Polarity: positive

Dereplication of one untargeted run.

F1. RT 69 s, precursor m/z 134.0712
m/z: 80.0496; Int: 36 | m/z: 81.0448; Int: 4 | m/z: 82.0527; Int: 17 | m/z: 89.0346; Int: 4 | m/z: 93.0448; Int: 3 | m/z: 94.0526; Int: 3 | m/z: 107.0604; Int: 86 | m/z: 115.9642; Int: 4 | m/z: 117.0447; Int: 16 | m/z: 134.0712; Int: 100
Composition C7H8N3+; not identified further. (p = 1.00).
Peaks:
m/z 80.0496 C5H6N+ (loss of C2H2N2)
m/z 81.0448 C4H5N2+ (loss of C3H3N)
m/z 107.0604 C6H7N2+ (loss of HCN)
m/z 117.0447 C7H5N2+ (loss of NH3)
m/z 134.0712 C7H8N3+ (precursor)

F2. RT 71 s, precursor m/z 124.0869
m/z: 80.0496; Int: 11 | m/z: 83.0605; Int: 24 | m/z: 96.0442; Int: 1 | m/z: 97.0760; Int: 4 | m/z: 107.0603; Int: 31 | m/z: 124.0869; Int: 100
Composition C6H10N3+; not identified further. (p = 1.00).
Peaks:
m/z 80.0496 C5H6N+ (loss of CH4N2)
m/z 83.0605 C4H7N2+ (loss of C2H3N)
m/z 97.0760 C5H9N2+ (loss of HCN)
m/z 107.0603 C6H7N2+ (loss of NH3)
m/z 124.0869 C6H10N3+ (precursor)

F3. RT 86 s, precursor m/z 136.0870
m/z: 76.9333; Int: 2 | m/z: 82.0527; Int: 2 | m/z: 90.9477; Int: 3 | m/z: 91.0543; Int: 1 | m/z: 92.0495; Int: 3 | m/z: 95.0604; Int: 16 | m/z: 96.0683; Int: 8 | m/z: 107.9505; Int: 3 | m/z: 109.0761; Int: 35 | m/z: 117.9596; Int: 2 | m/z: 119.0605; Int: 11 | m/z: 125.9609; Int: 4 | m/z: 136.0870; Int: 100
Composition C7H10N3+; not identified further. (p = 1.00).
Peaks:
m/z 92.0495 C6H6N+ (loss of CH4N2)
m/z 95.0604 C5H7N2+ (loss of C2H3N)
m/z 109.0761 C6H9N2+ (loss of HCN)
m/z 119.0605 C7H7N2+ (loss of NH3)
m/z 136.0870 C7H10N3+ (precursor)

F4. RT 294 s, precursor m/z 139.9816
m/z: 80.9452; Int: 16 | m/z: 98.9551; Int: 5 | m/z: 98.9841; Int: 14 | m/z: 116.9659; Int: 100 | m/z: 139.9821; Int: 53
No confident match or formula.

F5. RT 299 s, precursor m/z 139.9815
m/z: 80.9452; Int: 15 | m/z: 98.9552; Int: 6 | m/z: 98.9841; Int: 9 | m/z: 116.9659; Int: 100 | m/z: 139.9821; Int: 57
Unknown.

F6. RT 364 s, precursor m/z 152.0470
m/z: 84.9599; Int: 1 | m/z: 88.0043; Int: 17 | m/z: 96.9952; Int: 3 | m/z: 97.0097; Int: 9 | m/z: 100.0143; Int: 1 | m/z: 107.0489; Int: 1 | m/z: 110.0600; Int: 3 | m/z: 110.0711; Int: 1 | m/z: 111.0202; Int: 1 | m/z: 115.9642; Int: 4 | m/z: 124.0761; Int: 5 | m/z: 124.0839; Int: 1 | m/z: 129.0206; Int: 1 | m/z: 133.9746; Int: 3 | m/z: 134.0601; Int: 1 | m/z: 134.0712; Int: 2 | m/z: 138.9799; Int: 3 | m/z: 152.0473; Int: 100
Unassigned.

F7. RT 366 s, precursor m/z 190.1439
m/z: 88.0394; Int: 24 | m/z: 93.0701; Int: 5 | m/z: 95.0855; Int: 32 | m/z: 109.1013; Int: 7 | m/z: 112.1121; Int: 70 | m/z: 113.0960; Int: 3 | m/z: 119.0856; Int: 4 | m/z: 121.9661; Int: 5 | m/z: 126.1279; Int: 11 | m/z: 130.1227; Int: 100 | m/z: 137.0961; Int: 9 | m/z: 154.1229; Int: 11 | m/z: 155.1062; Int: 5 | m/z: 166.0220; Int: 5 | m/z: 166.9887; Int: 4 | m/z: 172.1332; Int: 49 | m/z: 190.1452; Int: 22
Ion C9H20NO3+, likely [M+H]+ of C9H19NO3; structure open. Likely class: Carboxylic acids and derivatives. (p = 0.99).
Peaks:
m/z 88.0394 C3H6NO2+
m/z 93.0701 C7H9+ (loss of C2H11NO3)
m/z 95.0855 C7H11+ (loss of C2H9NO3)
m/z 109.1013 C8H13+ (loss of CH7NO3)
m/z 112.1121 C7H14N+ (loss of C2H6O3)
m/z 126.1279 C8H16N+ (loss of CH2O2 + H2O)
m/z 130.1227 C7H16NO+ (loss of C2H4O2)
m/z 137.0961 C9H13O+ (loss of 2 H2O + NH3)
m/z 154.1229 C9H16NO+ (loss of 2 H2O)
m/z 155.1062 C9H15O2+ (loss of H2O + NH3)
m/z 172.1332 C9H18NO2+ (loss of H2O)
m/z 190.1452 C9H20NO3+ (precursor)
Possible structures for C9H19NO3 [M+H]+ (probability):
CCCCCC(O)C(N)CC(=O)O (in silico) 19%
CCCCC(O)CC(N)CC(=O)O (in silico) 3%
something else 78%

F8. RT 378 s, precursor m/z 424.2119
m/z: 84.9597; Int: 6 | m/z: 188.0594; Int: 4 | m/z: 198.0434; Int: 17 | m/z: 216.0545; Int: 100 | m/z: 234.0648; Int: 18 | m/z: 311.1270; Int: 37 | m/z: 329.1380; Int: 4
Unknown.

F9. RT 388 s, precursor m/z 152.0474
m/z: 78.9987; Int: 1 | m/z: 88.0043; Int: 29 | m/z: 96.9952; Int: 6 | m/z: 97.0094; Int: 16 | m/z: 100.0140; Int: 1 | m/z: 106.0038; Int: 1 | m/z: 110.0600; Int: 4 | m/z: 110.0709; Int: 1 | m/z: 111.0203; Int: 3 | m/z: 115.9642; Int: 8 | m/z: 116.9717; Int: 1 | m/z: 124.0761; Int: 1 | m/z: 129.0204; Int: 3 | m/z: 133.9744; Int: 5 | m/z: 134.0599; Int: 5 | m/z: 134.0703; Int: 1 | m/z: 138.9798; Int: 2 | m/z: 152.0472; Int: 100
No annotation.

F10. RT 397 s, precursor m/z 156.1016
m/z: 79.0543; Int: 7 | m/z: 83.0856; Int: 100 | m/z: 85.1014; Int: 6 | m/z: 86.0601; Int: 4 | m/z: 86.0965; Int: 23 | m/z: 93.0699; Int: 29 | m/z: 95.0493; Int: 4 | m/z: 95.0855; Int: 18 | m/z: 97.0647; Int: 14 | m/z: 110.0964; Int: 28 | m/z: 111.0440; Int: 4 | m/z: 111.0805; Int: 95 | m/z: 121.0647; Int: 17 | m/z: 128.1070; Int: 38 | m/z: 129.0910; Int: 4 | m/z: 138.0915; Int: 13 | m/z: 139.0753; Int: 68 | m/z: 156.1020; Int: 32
Level 3: related to the [M+H-H2O]+ ion of Norepinephrine, NCC(O)c1ccc(O)c(O)c1, with +H4 (+4.0313 Da). That gives C8H14NO2+. The formula is firmer than the structure.
Peaks:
m/z 79.0543 C6H7+ (loss of C2H7NO2)
m/z 83.0856 C6H11+ (loss of C2H3NO2)
m/z 85.1014 C6H13+ (loss of C2HNO2)
m/z 93.0699 C7H9+ (loss of CH5NO2)
m/z 95.0493 C6H7O+ (loss of C2H7NO)
m/z 95.0855 C7H11+ (loss of CH3NO2)
m/z 97.0647 C6H9O+ (loss of C2H5NO)
m/z 110.0964 C7H12N+ (loss of CH2O2)
m/z 111.0440 C6H7O2+ (loss of C2H7N)
m/z 111.0805 C7H11O+ (loss of CH3NO)
m/z 128.1070 C7H14NO+ (loss of CO)
m/z 129.0910 C7H13O2+ (loss of HCN)
m/z 138.0915 C8H12NO+ (loss of H2O)
m/z 139.0753 C8H11O2+ (loss of NH3)
m/z 156.1020 C8H14NO2+ (precursor)

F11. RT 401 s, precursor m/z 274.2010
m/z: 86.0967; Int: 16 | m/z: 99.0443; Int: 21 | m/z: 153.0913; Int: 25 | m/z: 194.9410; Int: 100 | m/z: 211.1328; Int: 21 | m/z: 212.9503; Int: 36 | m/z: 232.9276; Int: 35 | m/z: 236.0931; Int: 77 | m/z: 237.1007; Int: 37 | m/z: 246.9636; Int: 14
No confident match or formula.
